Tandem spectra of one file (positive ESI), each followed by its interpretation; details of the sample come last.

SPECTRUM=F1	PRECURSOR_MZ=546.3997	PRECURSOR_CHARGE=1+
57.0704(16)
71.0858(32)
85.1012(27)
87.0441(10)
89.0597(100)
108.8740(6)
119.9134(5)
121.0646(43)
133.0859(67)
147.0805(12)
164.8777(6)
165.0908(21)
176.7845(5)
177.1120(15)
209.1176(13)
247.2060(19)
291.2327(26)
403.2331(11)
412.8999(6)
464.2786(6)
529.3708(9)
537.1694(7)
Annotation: Level 3: related to the [M+NH4]+ ion of Nonoxynol-9, CCCCCCCCCc1ccc(OCCOCCOCCOCCOCCOCCOCCOCCOCCO)cc1, with -C4H8O2 (-88.0524 Da). (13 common, 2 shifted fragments) Formula C29H52O8, [M+NH4]+. Treat the relationship as a lead only. Retention time: 6.9 min.
Assigned peaks: m/z 403.2331 C20H35O8+; m/z 291.2327 C19H31O2+; m/z 247.2060 C17H27O+; m/z 209.1176 C12H17O3+; m/z 165.0908 C10H13O2+; m/z 147.0805 C10H11O+; m/z 121.0646 C8H9O+; m/z 87.0441 C4H7O2+; m/z 85.1012 C6H13+; m/z 71.0858 C5H11+; m/z 57.0704 C4H9+

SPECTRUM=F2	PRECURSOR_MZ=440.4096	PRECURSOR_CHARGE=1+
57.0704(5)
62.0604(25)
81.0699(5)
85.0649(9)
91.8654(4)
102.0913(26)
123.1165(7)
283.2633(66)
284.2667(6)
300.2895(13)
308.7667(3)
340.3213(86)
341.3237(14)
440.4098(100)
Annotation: C27H54NO3+; most likely C27H53NO3 as [M+H]+. No structure assigned. Likely class: Fatty Acyls. (p = 0.98). Retention time: 7.3 min.
Assigned peaks: m/z 440.4098 precursor; m/z 340.3213 C21H42NO2+; m/z 300.2895 C18H38NO2+; m/z 283.2633 C18H35O2+; m/z 123.1165 C9H15+; m/z 102.0913 C5H12NO+; m/z 85.0649 C5H9O+; m/z 81.0699 C6H9+; m/z 62.0604 C2H8NO+; m/z 57.0704 C4H9+
Ranked candidates for C27H53NO3 [M+H]+: CCCCCCCCCCCCCCCC(=O)OCCN1C(C)(C)CC(O)CC1(C)C (in silico) (0.20); none of these (0.80)

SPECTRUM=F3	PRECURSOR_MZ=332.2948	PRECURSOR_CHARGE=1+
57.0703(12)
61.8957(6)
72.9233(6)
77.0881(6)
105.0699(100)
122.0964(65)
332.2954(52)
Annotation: C22H38NO+; most likely C22H37NO as [M+H]+. No structure assigned. Likely class: Fatty Acyls. (p = 0.98). Retention time: 8.0 min.
Assigned peaks: m/z 332.2954 precursor; m/z 122.0964 C8H12N+; m/z 105.0699 C8H9+; m/z 57.0703 C4H9+
Ranked candidates for C22H37NO [M+H]+: phenylethylamide 331, CCCCCCCCCCCCCC(=O)NCCc1ccccc1 (0.30); none of these (0.70)

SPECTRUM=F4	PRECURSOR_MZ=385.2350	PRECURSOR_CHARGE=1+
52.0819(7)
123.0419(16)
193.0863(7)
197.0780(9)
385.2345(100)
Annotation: Ion formula C22H34NaO4+; adduct and structure open. (p = 0.93). Retention time: 8.4 min.
Assigned peaks: m/z 385.2345 precursor; m/z 197.0780 C8H14NaO4+; m/z 193.0863 C11H13O3+; m/z 123.0419 C5H8NaO2+
Ranked candidates for C22H34O4 [M+Na]+: CCC(C)(C)C(=O)OCC(=O)OC1(CC)CC2CC1C1C3CCC(C3)C21 (0.12); none of these (0.88)

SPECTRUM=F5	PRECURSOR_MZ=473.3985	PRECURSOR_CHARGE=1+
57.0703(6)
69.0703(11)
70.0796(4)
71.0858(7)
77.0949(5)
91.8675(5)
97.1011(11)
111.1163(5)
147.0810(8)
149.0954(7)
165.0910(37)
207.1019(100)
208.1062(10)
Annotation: alpha-TOCHOPHERYL ACETATE, C31H52O3, [M+H]+, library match (level 2). SMILES CC(=O)Oc1c(C)c(C)c2c(c1C)CCC(C)(CCCC(C)CCCC(C)CCCC(C)C)O2 Branching and double-bond position are not determined by this spectrum. Compound class: Prenol lipids. Retention time: 10.1 min.
Assigned peaks: m/z 207.1019 C12H15O3+; m/z 165.0910 C10H13O2+; m/z 149.0954 C10H13O+; m/z 147.0810 C10H11O+; m/z 111.1163 C8H15+; m/z 97.1011 C7H13+; m/z 71.0858 C5H11+; m/z 69.0703 C5H9+; m/z 57.0703 C4H9+

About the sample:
MS platform: Q Exactive
Run type: pooled QC
Method: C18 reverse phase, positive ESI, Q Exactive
Title: SD Zoo - Rhino fecal samples 2019
